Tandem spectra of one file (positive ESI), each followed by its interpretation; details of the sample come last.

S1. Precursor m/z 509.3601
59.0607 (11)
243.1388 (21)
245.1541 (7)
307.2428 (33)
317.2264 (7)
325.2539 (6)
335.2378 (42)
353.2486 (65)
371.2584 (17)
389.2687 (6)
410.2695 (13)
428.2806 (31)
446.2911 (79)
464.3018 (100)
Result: Ion C28H49N2O6+, likely [M+NH4]+ of C28H45NO6; structure open. Retention 344 s. CE 30.
Chance of each structure for C28H45NO6 [M+NH4]+: CC(CCC(=O)NCCCC(=O)O)C1CCC2C3C(O)CC4CC(O)CCC4(C)C3CC(=O)C12C (in silico): 0.19; something else: 0.81
Fragment ions: 59.0607 C2H7N2+; 243.1388 C16H19O2+; 245.1541 C16H21O2+; 389.2687 C24H37O4+; 410.2695 C26H36NO3+; 428.2806 C26H38NO4+; 446.2911 C26H40NO5+; 464.3018 C26H42NO6+

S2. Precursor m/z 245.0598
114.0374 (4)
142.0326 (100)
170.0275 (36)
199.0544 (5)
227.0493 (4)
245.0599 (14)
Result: Ion C9H13N2O4S+, likely [M+H]+ of C9H12N2O4S; structure open. Retention 346 s. CE 30.
Chance of each structure for C9H12N2O4S [M+H]+: O=C(O)CNC(=O)C1CSC2CCC(=O)N21 (in silico): 0.13; Cc1sc(=O)n(CC(=O)NCC(=O)O)c1C: 0.06; something else: 0.81
Fragment ions: 142.0326 C6H8NOS+; 170.0275 C7H8NO2S+; 199.0544 C8H11N2O2S+; 245.0599 C9H13N2O4S+ precursor

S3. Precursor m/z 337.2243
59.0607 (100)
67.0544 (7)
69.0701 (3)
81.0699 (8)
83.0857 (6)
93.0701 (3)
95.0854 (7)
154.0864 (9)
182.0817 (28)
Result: Formula only (level 4): C17H28N4O3, [M+H]+. Retention 343 s. CE 30.
Fragment ions: 59.0607 C2H7N2+; 67.0544 C5H7+; 81.0699 C6H9+; 83.0857 C6H11+; 95.0854 C7H11+; 154.0864 C8H12NO2+; 182.0817 C9H12NO3+

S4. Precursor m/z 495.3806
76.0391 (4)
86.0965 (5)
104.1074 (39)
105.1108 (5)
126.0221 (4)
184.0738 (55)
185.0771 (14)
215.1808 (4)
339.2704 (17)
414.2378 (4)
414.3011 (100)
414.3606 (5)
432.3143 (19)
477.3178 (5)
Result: Unassigned. Retention 344 s. CE 30.

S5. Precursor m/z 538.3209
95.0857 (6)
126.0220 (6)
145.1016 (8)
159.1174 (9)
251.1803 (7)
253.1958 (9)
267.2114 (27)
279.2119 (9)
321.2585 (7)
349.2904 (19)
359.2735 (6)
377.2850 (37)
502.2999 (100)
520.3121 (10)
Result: Composition C29H48NO6S+; not identified further. Retention 344 s. CE 30.
Fragment ions: 95.0857 C7H11+; 126.0220 C2H8NO3S+; 145.1016 C11H13+; 159.1174 C12H15+; 251.1803 C19H23+; 253.1958 C19H25+; 267.2114 C20H27+; 279.2119 C21H27+; 321.2585 C24H33+; 349.2904 C26H37+; 359.2735 C27H35+; 377.2850 C27H37O+; 502.2999 C29H44NO4S+; 520.3121 C29H46NO5S+

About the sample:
Sample origin: Homo sapiens
Mass spectrometer: Thermo Q Exactive Plus Orbitrap
Time: time point 4
Material: jejunum lumen supernatant
Method: HILIC, positive mode
Sample: factor: Time point 4
Title: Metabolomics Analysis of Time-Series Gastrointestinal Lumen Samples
